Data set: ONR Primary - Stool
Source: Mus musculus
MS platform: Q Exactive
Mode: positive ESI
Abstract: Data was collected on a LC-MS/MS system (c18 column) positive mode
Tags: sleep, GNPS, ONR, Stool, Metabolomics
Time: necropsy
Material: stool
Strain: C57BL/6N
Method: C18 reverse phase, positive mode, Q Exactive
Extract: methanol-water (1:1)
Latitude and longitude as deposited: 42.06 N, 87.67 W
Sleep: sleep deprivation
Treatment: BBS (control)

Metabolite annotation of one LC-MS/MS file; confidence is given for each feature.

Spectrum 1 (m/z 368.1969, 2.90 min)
Major (>50%): 368.1968 [precursor] 223.1229 [C15H15N2+]. Moderate (15-50%): 208.0756 [C14H10NO+]. Minor (<15%): 325.1542 [C19H21N2O3+] 322.1913 279.1485 251.1177 [C16H15N2O+] 224.1257 209.0784 208.0990 [C14H12N2+•] 197.1068 [C13H13N2+] 180.0804 [C13H10N+] 84.0810.
Assignment: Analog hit: Ergonovine | CC(CO)NC(=O)C1C=C2c3cccc4[nH]cc(c34)CC2N(C)C1 | [M+H]+ | delta +42.0106 | +C2H2O. 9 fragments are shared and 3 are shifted. Likely C21H25N3O3, observed as [M+H]+. The link is tentative.

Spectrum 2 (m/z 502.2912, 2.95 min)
Major (>50%): 236.1280 [C13H18NO3+]. Moderate (15-50%): 502.2900 [precursor] 137.0599 [C8H9O2+] 72.0811 [C4H10N+]. Minor (<15%): 280.1336 [C18H18NO2+] 250.1436 [C14H20NO3+] 179.0705 [C10H11O3+] 178.0838 163.1000 133.1243 119.1548 110.0713 100.0757 86.0965 70.0656 [C4H8N+].
Assignment: C27H40N3O6+; most likely C27H39N3O6 as [M+H]+. No structure assigned. Estimated probability 0.97.
Ranked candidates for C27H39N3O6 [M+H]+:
  COc1cc(CCC(=O)NCCCCNCCCNC(=O)CCc2ccc(O)c(OC)c2)ccc1O (in silico): 0.16
  COc1ccc(CCC(=O)NCCCCNCCCNC(=O)CCc2ccc(OC)c(O)c2)cc1O (in silico): 0.03
  not listed: 0.81

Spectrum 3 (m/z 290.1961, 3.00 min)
Major (>50%): 254.1748 [C14H24NO3+]. Moderate (15-50%): 272.1852 [C14H26NO4+] 236.1647 [C14H22NO2+] 62.0604 [C2H8NO+]. Minor (<15%): 255.1775 175.1115 [C12H15O+] 160.0616 147.1168 [C11H15+] 119.0855 [C9H11+].
Assignment: C14H28NO5+; most likely C14H27NO5 as [M+H]+. No structure assigned. Estimated probability 0.96.
